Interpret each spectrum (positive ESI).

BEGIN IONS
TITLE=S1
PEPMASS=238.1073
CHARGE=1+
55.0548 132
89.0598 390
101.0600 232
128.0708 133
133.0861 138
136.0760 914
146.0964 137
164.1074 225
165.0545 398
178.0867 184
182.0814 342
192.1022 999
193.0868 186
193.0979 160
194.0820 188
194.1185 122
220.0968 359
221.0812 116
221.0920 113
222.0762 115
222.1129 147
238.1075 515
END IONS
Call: Composition C12H16NO4+; not identified further. RT = 2.1 min.
Fragment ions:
55.0548: C4H7+
89.0598: C4H9O2+
101.0600: C5H9O2+
128.0708: C6H10NO2+
133.0861: C6H13O3+
136.0760: C8H10NO+
146.0964: C10H12N+ (C2H4O4 lost)
164.1074: C10H14NO+ (C2H2O3 lost)
165.0545: C9H9O3+ (C3H7NO lost)
178.0867: C10H12NO2+ (C2H4O2 lost)
182.0814: C9H12NO3+ (C3H4O lost)
192.1022: C11H14NO2+ (CH2O2 lost)
193.0868: C11H13O3+ (CH3NO lost)
194.0820: C10H12NO3+ (C2H4O lost)
194.1185: C11H16NO2+ (CO2 lost)
220.0968: C12H14NO3+ (H2O lost)
221.0812: C12H13O4+ (NH3 lost)
222.0762: C11H12NO4+ (CH4 lost)
238.1075: C12H16NO4+ precursor

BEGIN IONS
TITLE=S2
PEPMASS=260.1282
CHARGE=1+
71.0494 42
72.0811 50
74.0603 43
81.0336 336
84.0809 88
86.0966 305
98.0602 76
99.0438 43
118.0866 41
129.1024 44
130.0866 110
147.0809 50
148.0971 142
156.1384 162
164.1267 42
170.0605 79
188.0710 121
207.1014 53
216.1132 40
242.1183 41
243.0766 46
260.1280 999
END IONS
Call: Composition C15H18NO3+; not identified further. RT = 2.1 min.
Fragment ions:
71.0494: C4H7O+
72.0811: C4H10N+
74.0603: C3H8NO+
81.0336: C5H5O+
84.0809: C5H10N+
86.0966: C5H12N+
98.0602: C5H8NO+
99.0438: C5H7O2+
118.0866: C5H12NO2+
130.0866: C6H12NO2+
147.0809: C10H11O+
170.0605: C11H8NO+ (C4H10O2 lost)
188.0710: C11H10NO2+ (C4H8O lost)
207.1014: C12H15O3+ (C3H3N lost)
242.1183: C15H16NO2+ (H2O lost)
260.1280: C15H18NO3+ precursor

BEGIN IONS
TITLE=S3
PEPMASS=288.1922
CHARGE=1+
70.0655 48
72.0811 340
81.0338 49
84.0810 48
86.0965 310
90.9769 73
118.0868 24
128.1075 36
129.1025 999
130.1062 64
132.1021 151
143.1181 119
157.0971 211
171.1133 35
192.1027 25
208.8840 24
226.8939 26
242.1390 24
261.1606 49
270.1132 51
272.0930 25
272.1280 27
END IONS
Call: C13H26N3O4+; most likely C13H25N3O4 as [M+H]+. No structure assigned. RT = 2.1 min.
Fragment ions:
70.0655: C4H8N+
72.0811: C4H10N+
81.0338: C5H5O+
84.0810: C5H10N+
86.0965: C5H12N+
129.1025: C6H13N2O+
132.1021: C6H14NO2+
143.1181: C7H15N2O+
157.0971: C7H13N2O2+
Structure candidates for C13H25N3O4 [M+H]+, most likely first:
32% Gly-Val-Leu, CC(C)CC(NC(=O)C(NC(=O)CN)C(C)C)C(=O)O
7% Gly-Val-Ile, CCC(C)C(NC(=O)C(NC(=O)CN)C(C)C)C(=O)O
61% something else

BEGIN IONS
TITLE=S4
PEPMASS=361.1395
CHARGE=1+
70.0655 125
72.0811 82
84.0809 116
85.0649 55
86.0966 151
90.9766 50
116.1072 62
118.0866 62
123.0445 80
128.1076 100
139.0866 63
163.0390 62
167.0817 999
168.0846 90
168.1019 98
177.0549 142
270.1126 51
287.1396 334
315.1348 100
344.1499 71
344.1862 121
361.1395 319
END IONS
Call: Best ion formula, uncertain: C18H21N2O6+. RT = 2.1 min.
Fragment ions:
70.0655: C4H8N+
72.0811: C4H10N+
84.0809: C5H10N+
85.0649: C5H9O+
86.0966: C5H12N+
116.1072: C6H14NO+
118.0866: C5H12NO2+
123.0445: C7H7O2+
128.1076: C7H14NO+
139.0866: C7H11N2O+
163.0390: C9H7O3+
167.0817: C8H11N2O2+
168.1019: C9H14NO2+
177.0549: C10H9O3+
270.1126: C16H16NO3+ (C2H5NO3 lost)
287.1396: C16H19N2O3+ (C2H2O3 lost)
315.1348: C17H19N2O4+ (CH2O2 lost)
361.1395: C18H21N2O6+ precursor
Structure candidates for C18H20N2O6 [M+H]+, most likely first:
8% COc1cc(C=CC(=O)OCC2NC(=O)C3CCCN3C2=O)ccc1O (in silico)
3% 3-Methoxytyramine BX, COc1cc(CCN=CC=C2C=C(C(=O)O)NC(C(=O)O)C2)ccc1O
89% something else

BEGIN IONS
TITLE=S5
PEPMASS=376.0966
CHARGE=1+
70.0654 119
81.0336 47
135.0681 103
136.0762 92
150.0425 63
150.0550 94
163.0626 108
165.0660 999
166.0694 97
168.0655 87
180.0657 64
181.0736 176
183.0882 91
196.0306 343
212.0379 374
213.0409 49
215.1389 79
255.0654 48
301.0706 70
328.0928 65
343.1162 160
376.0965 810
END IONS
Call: C17H18N3O5S+; most likely C17H17N3O5S as [M+H]+. No structure assigned. RT = 2.1 min.
Fragment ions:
70.0654: C4H8N+
81.0336: C5H5O+
135.0681: C8H9NO+•
136.0762: C8H10NO+
150.0550: C8H8NO2+
163.0626: C9H9NO2+•
165.0660: C8H9N2O2+
168.0655: C8H10NO3+
180.0657: C9H10NO3+
181.0736: C9H11NO3+•
212.0379: C9H10NO3S+
255.0654: C15H11O4+
328.0928: C16H14N3O5+ (CH4S lost)
343.1162: C17H17N3O5+•
376.0965: C17H18N3O5S+ precursor

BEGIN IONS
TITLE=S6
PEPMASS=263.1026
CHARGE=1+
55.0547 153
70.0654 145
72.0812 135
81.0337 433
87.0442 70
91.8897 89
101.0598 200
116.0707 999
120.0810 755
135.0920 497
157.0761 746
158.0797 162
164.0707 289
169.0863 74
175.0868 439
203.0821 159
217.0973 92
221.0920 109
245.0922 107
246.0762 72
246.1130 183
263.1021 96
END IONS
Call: Composition C13H15N2O4+; not identified further. RT = 2.2 min.
Fragment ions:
55.0547: C4H7+
70.0654: C4H8N+
72.0812: C4H10N+
81.0337: C5H5O+
87.0442: C4H7O2+
101.0598: C5H9O2+
116.0707: C5H10NO2+
120.0810: C8H10N+
135.0920: C8H11N2+
157.0761: C10H9N2+
164.0707: C9H10NO2+ (C4H5NO2 lost)
169.0863: C9H13O3+ (C4H2N2O lost)
175.0868: C10H11N2O+ (C3H4O3 lost)
203.0821: C11H11N2O2+ (C2H4O2 lost)
217.0973: C12H13N2O2+ (CH2O2 lost)
221.0920: C11H13N2O3+ (C2H2O lost)
245.0922: C13H13N2O3+ (H2O lost)
246.0762: C13H12NO4+ (NH3 lost)
263.1021: C13H15N2O4+ precursor

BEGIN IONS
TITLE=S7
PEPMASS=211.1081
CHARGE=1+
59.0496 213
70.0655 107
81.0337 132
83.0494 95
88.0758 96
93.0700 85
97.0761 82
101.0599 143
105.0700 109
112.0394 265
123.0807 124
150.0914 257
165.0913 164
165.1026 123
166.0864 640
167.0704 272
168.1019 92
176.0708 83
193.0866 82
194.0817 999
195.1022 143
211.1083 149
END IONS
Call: Best ion formula, uncertain: C10H15N2O3+. RT = 2.2 min.
Fragment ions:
59.0496: C3H7O+
70.0655: C4H8N+
81.0337: C5H5O+
83.0494: C5H7O+
88.0758: C4H10NO+
93.0700: C7H9+
97.0761: C5H9N2+
101.0599: C5H9O2+
105.0700: C8H9+
112.0394: C5H6NO2+ (C5H9NO lost)
123.0807: C8H11O+ (C2H4N2O2 lost)
150.0914: C9H12NO+ (CH3NO2 lost)
165.1026: C9H13N2O+ (CH2O2 lost)
166.0864: C9H12NO2+ (CH3NO lost)
167.0704: C9H11O3+ (CH4N2 lost)
168.1019: C9H14NO2+ (HNCO lost)
176.0708: C10H10NO2+ (H2O + NH3 lost)
194.0817: C10H12NO3+ (NH3 lost)
211.1083: C10H15N2O3+ precursor

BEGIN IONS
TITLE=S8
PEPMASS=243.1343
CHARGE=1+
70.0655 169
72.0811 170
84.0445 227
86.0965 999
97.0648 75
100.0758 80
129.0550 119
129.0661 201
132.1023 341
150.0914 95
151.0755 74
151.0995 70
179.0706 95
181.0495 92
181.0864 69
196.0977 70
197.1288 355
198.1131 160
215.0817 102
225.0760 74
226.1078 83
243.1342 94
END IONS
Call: C11H19N2O4+; most likely C11H18N2O4 as [M+H]+. No structure assigned. RT = 2.2 min.
Fragment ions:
70.0655: C4H8N+
72.0811: C4H10N+
84.0445: C4H6NO+
86.0965: C5H12N+
97.0648: C6H9O+
100.0758: C5H10NO+
129.0550: C6H9O3+
129.0661: C5H9N2O2+
132.1023: C6H14NO2+
150.0914: C9H12NO+ (C2H7NO3 lost)
151.0755: C9H11O2+ (C2H8N2O2 lost)
179.0706: C10H11O3+ (CH8N2O lost)
181.0864: C10H13O3+ (CH6N2O lost)
196.0977: C10H14NO3+ (CH5NO lost)
197.1288: C10H17N2O2+ (CH2O2 lost)
198.1131: C10H16NO3+ (CH3NO lost)
226.1078: C11H16NO4+ (NH3 lost)
243.1342: C11H19N2O4+ precursor
Structure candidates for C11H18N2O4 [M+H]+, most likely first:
5% 3-(5-butan-2-yl-3,6-dioxopiperazin-2-yl)propanoic acid, CCC(C)C1NC(=O)C(CCC(=O)O)NC1=O
4% PyroglutamylIsoleucine, CCC(C)C(NC(=O)C1CCC(=O)N1)C(=O)O
4% Pyroglutamylleucine, CC(C)CC(NC(=O)C1CCC(=O)N1)C(=O)O
87% something else

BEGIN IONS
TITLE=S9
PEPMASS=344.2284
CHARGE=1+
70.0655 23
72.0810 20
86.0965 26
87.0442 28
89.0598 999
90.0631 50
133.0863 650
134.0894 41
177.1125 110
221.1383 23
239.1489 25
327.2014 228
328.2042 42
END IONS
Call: heptaethylene glycol, OCCOCCOCCOCCOCCOCCOCCO; C14H30O8, [M+NH4]+. No standard was run. RT = 2.2 min.
Fragment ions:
89.0598: C4H9O2+ from *CCOCCO
133.0863: C6H13O3+ from *CCOCCOCCO
177.1125: C8H17O4+ from *CCOCCOCCOCCO
327.2014: C14H31O8+ (NH3 lost)
Structure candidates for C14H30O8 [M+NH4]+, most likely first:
96% heptaethylene glycol, OCCOCCOCCOCCOCCOCCOCCO
4% something else

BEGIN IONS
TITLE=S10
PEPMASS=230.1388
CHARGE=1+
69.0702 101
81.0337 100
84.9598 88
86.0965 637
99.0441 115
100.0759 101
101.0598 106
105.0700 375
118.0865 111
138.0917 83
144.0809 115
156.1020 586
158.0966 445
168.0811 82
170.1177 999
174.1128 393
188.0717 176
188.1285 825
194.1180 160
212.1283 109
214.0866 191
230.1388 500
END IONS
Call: C11H20NO4+; most likely C11H19NO4 as [M+H]+. No structure assigned. RT = 2.2 min.
Fragment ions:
69.0702: C5H9+
81.0337: C5H5O+
86.0965: C5H12N+
99.0441: C5H7O2+
100.0759: C5H10NO+
101.0598: C5H9O2+
105.0700: C8H9+
118.0865: C5H12NO2+
138.0917: C8H12NO+ (C3H8O3 lost)
144.0809: C10H10N+ (CH10O4 lost)
156.1020: C8H14NO2+ (C3H6O2 lost)
158.0966: C11H12N+ (H8O4 lost)
170.1177: C9H16NO2+ (C2H4O2 lost)
174.1128: C8H16NO3+ (C3H4O lost)
188.1285: C9H18NO3+ (C2H2O lost)
194.1180: C11H16NO2+ (2 H2O lost)
212.1283: C11H18NO3+ (H2O lost)
230.1388: C11H20NO4+ precursor

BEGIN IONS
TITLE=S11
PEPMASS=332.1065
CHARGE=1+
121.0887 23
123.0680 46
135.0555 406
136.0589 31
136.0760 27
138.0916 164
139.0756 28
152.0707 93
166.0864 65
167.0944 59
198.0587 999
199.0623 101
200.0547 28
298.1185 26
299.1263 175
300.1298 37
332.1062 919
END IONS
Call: C16H18N3O3S+; most likely C16H17N3O3S as [M+H]+. No structure assigned. Likely class: Benzimidazoles. RT = 2.3 min.
Fragment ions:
135.0555: C7H7N2O+
138.0916: C8H12NO+
152.0707: C8H10NO2+
166.0864: C9H12NO2+
198.0587: C9H12NO2S+
299.1263: C16H17N3O3+•
332.1062: C16H18N3O3S+ precursor
Structure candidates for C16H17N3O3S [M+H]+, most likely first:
15% COc1c(CO)cnc(CSc2nc3ccc(O)cc3[nH]2)c1C (in silico)
8% COc1c(C)cnc(CSc2nc3ccc(O)cc3[nH]2)c1OC
77% something else

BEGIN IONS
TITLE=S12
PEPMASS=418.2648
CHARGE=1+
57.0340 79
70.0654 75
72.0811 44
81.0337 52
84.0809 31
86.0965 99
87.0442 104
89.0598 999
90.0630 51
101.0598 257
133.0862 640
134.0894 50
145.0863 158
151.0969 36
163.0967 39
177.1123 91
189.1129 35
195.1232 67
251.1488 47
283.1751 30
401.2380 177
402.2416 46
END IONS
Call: C17H40NO10+; most likely C17H36O10 as [M+NH4]+. No structure assigned. RT = 2.3 min.
Fragment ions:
57.0340: C3H5O+
81.0337: C5H5O+
87.0442: C4H7O2+
89.0598: C4H9O2+
101.0598: C5H9O2+
133.0862: C6H13O3+
145.0863: C7H13O3+
177.1123: C8H17O4+
195.1232: C8H19O5+
401.2380: C17H37O10+ (NH3 lost)
Structure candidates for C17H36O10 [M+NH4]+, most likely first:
8% OCCOCCOCCOCCOCCOCC(O)COCCOCCO (in silico)
7% OCCOCCOCCOCCOCC(O)COCCOCCOCCO (in silico)
85% something else

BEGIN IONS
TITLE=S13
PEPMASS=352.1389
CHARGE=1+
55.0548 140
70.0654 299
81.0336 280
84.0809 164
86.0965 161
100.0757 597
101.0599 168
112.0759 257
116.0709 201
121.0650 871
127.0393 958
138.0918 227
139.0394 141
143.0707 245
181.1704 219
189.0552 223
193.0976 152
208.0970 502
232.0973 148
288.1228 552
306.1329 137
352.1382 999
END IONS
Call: C17H22NO7+; most likely C17H21NO7 as [M+H]+. No structure assigned. RT = 2.3 min.
Fragment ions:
55.0548: C4H7+
70.0654: C4H8N+
81.0336: C5H5O+
84.0809: C5H10N+
86.0965: C5H12N+
100.0757: C5H10NO+
101.0599: C5H9O2+
112.0759: C6H10NO+
116.0709: C5H10NO2+
121.0650: C8H9O+
127.0393: C6H7O3+
138.0918: C8H12NO+
139.0394: C7H7O3+
143.0707: C7H11O3+
189.0552: C11H9O3+
208.0970: C11H14NO3+
232.0973: C13H14NO3+
288.1228: C16H18NO4+ (CH2O2 + H2O lost)
352.1382: C17H22NO7+ precursor

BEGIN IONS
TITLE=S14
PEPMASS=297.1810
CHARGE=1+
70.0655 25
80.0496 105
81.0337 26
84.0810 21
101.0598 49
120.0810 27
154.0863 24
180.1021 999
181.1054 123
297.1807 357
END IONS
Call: Best ion formula, uncertain: C15H25N2O4+. RT = 2.3 min.
Fragment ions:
80.0496: C5H6N+
101.0598: C5H9O2+
180.1021: C10H14NO2+
297.1807: C15H25N2O4+ precursor

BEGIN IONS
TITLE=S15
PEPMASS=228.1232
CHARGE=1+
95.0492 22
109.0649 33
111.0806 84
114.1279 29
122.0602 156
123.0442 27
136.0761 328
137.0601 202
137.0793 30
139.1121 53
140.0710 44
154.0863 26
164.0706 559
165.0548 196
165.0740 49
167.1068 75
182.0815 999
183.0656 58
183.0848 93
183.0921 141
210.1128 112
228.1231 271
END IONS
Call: Composition C11H18NO4+; not identified further. RT = 2.3 min.
Fragment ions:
111.0806: C7H11O+
122.0602: C7H8NO+
136.0761: C8H10NO+ (C3H8O3 lost)
137.0601: C8H9O2+ (C3H9NO2 lost)
139.1121: C9H15O+ (C2H3NO3 lost)
140.0710: C7H10NO2+ (C4H8O2 lost)
164.0706: C9H10NO2+ (C2H8O2 lost)
165.0548: C9H9O3+ (C2H9NO lost)
167.1068: C10H15O2+ (CH3NO2 lost)
182.0815: C9H12NO3+ (C2H6O lost)
183.0656: C9H11O4+ (C2H7N lost)
210.1128: C11H16NO3+ (H2O lost)
228.1231: C11H18NO4+ precursor

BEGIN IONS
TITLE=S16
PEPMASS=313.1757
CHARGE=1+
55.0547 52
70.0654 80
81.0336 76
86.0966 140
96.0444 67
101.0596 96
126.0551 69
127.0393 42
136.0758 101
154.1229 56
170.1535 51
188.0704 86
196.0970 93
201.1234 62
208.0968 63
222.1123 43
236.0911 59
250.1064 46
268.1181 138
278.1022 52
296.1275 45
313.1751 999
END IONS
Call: Composition C15H25N2O5+; not identified further. This ion alone may not settle the call. RT = 2.3 min.
Fragment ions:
55.0547: C4H7+
70.0654: C4H8N+
81.0336: C5H5O+
86.0966: C5H12N+
96.0444: C5H6NO+
101.0596: C5H9O2+
126.0551: C6H8NO2+
127.0393: C6H7O3+
136.0758: C8H10NO+
154.1229: C9H16NO+
170.1535: C10H20NO+
196.0970: C10H14NO3+
201.1234: C9H17N2O3+
208.0968: C11H14NO3+
222.1123: C12H16NO3+ (C3H9NO2 lost)
236.0911: C12H14NO4+ (C3H11NO lost)
268.1181: C13H18NO5+ (C2H7N lost)
313.1751: C15H25N2O5+ precursor

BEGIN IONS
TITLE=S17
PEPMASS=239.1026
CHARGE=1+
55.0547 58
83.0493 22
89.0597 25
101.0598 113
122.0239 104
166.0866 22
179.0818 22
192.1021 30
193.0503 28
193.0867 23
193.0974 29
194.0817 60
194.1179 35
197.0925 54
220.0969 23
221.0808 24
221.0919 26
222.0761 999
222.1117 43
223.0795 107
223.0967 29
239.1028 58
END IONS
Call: Composition C11H15N2O4+; not identified further. RT = 2.3 min.
Fragment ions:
55.0547: C4H7+
101.0598: C5H9O2+
122.0239: C6H4NO2+
194.0817: C10H12NO3+ (CH3NO lost)
197.0925: C9H13N2O3+ (C2H2O lost)
222.0761: C11H12NO4+ (NH3 lost)
239.1028: C11H15N2O4+ precursor

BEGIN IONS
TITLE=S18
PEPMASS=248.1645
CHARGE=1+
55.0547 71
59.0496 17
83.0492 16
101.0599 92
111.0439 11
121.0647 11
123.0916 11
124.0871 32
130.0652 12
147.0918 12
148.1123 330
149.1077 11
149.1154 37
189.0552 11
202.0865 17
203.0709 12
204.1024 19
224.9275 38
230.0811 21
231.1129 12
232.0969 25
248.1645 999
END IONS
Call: Composition C15H22NO2+; not identified further. RT = 2.3 min.
Fragment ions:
55.0547: C4H7+
59.0496: C3H7O+
83.0492: C5H7O+
101.0599: C5H9O2+
148.1123: C10H14N+
204.1024: C12H14NO2+ (C3H8 lost)
248.1645: C15H22NO2+ precursor

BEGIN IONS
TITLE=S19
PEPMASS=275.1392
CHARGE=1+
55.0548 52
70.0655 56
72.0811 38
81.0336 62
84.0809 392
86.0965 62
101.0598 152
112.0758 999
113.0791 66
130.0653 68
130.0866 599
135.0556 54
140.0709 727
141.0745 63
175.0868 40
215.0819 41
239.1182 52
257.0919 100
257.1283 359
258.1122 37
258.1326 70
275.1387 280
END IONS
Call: C15H19N2O3+; most likely C15H18N2O3 as [M+H]+. No structure assigned. RT = 2.4 min.
Fragment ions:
55.0548: C4H7+
70.0655: C4H8N+
81.0336: C5H5O+
84.0809: C5H10N+
86.0965: C5H12N+
101.0598: C5H9O2+
112.0758: C6H10NO+
130.0653: C9H8N+
130.0866: C6H12NO2+
135.0556: C7H7N2O+
140.0709: C7H10NO2+
175.0868: C10H11N2O+
215.0819: C12H11N2O2+ (C3H8O lost)
239.1182: C15H15N2O+ (2 H2O lost)
257.1283: C15H17N2O2+ (H2O lost)
275.1387: C15H19N2O3+ precursor
Structure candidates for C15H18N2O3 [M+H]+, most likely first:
10% O=C(O)CCCCNCC(=O)c1c[nH]c2ccccc12 (in silico)
90% something else

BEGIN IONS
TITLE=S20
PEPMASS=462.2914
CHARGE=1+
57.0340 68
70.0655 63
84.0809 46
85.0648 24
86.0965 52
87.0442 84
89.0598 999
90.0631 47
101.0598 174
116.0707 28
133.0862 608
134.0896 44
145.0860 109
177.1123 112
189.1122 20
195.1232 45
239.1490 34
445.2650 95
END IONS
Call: C19H44NO11+; most likely C19H40O11 as [M+NH4]+. No structure assigned. RT = 2.4 min.
Fragment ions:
57.0340: C3H5O+
87.0442: C4H7O2+
89.0598: C4H9O2+
101.0598: C5H9O2+
133.0862: C6H13O3+
145.0860: C7H13O3+
177.1123: C8H17O4+
195.1232: C8H19O5+
445.2650: C19H41O11+ (NH3 lost)
Structure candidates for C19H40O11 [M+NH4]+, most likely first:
6% OCCOCCOCCOCCOCC(O)COCCOCCOCCOCCO (in silico)
5% OCCOCCOCCOCCOCCOCC(O)COCCOCCOCCO (in silico)
89% something else

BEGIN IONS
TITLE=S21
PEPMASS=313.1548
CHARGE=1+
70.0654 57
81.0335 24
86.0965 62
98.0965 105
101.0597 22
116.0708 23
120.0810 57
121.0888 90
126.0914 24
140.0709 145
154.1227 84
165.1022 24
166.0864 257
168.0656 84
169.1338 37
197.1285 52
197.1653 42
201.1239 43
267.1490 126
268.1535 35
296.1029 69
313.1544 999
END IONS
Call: C18H21N2O3+; most likely C18H20N2O3 as [M+H]+. No structure assigned. RT = 2.4 min.
Fragment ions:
70.0654: C4H8N+
81.0335: C5H5O+
86.0965: C5H12N+
98.0965: C6H12N+
101.0597: C5H9O2+
116.0708: C5H10NO2+
120.0810: C8H10N+
121.0888: C8H11N+•
126.0914: C7H12NO+
140.0709: C7H10NO2+
154.1227: C9H16NO+
165.1022: C9H13N2O+
166.0864: C9H12NO2+
168.0656: C8H10NO3+
197.1285: C10H17N2O2+
267.1490: C17H19N2O+ (CH2O2 lost)
313.1544: C18H21N2O3+ precursor
Structure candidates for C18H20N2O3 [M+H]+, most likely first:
17% Phe-Phe, NC(Cc1ccccc1)C(=O)NC(Cc1ccccc1)C(=O)O
83% something else

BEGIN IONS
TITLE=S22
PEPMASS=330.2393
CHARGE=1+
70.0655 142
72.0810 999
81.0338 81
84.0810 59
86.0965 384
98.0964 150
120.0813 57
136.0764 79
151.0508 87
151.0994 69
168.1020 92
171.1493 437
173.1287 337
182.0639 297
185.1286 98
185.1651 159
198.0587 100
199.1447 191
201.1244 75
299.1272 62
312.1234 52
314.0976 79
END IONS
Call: C16H32N3O4+; most likely C16H31N3O4 as [M+H]+. No structure assigned. RT = 2.5 min.
Fragment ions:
70.0655: C4H8N+
72.0810: C4H10N+
81.0338: C5H5O+
84.0810: C5H10N+
86.0965: C5H12N+
98.0964: C6H12N+
120.0813: C8H10N+
136.0764: C8H10NO+
151.0508: C7H7N2O2+
168.1020: C9H14NO2+
171.1493: C9H19N2O+
173.1287: C8H17N2O2+
185.1286: C9H17N2O2+
185.1651: C10H21N2O+
199.1447: C10H19N2O2+
201.1244: C9H17N2O3+
Structure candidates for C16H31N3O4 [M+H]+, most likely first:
30% Val-Val-Ile, CCC(C)C(NC(=O)C(NC(=O)C(N)C(C)C)C(C)C)C(=O)O
9% Val-Val-Leu, CC(C)CC(NC(=O)C(NC(=O)C(N)C(C)C)C(C)C)C(=O)O
61% something else

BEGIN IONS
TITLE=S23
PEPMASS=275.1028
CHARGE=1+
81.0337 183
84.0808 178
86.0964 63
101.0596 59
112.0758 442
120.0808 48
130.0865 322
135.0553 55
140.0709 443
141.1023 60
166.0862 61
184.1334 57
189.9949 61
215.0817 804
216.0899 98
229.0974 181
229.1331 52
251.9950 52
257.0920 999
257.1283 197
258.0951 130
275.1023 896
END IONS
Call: C14H15N2O4+; most likely C14H14N2O4 as [M+H]+. No structure assigned. RT = 2.5 min.
Fragment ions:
81.0337: C5H5O+
84.0808: C5H10N+
101.0596: C5H9O2+
112.0758: C6H10NO+
120.0808: C8H10N+
135.0553: C7H7N2O+
140.0709: C7H10NO2+
166.0862: C9H12NO2+
215.0817: C12H11N2O2+ (C2H4O2 lost)
229.0974: C13H13N2O2+ (CH2O2 lost)
257.0920: C14H13N2O3+ (H2O lost)
275.1023: C14H15N2O4+ precursor

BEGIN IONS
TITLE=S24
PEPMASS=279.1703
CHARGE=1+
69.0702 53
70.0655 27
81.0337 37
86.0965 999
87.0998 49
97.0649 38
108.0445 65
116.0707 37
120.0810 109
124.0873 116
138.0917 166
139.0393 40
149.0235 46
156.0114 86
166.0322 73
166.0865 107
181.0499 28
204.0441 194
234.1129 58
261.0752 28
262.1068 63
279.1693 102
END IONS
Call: C15H23N2O3+; most likely C15H22N2O3 as [M+H]+. No structure assigned. Likely class: Carboxylic acids and derivatives. RT = 2.5 min.
Fragment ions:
69.0702: C5H9+
86.0965: C5H12N+
108.0445: C6H6NO+
120.0810: C8H10N+
138.0917: C8H12NO+
149.0235: C8H5O3+
166.0865: C9H12NO2+
234.1129: C13H16NO3+ (C2H7N lost)
279.1693: C15H23N2O3+ precursor
Structure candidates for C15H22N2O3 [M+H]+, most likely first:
16% H-Ile-Phe, CCC(C)C(N)C(=O)NC(Cc1ccccc1)C(=O)O
12% H-Leu-Phe-OH, CC(C)CC(N)C(=O)NC(Cc1ccccc1)C(=O)O
72% something else

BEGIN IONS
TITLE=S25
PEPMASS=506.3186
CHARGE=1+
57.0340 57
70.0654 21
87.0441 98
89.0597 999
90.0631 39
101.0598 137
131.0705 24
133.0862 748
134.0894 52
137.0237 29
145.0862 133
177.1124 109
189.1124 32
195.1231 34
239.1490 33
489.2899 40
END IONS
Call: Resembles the [M+NH4]+ spectrum of undecaethylene glycol (OCCOCCOCCOCCOCCOCCOCCOCCOCCOCCOCCO, m/z 520.3328); the precursor differs by -CH2. Formula C21H44O12, [M+NH4]+. Probably one CH2 fewer (demethylated form or lower homolog); the site is not known. Treat the relationship as a lead only. RT = 2.5 min.
Fragment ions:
87.0441: C4H7O2+
89.0597: C4H9O2+
131.0705: C6H11O3+
133.0862: C6H13O3+
177.1124: C8H17O4+
489.2899: C21H45O12+ (NH3 lost)
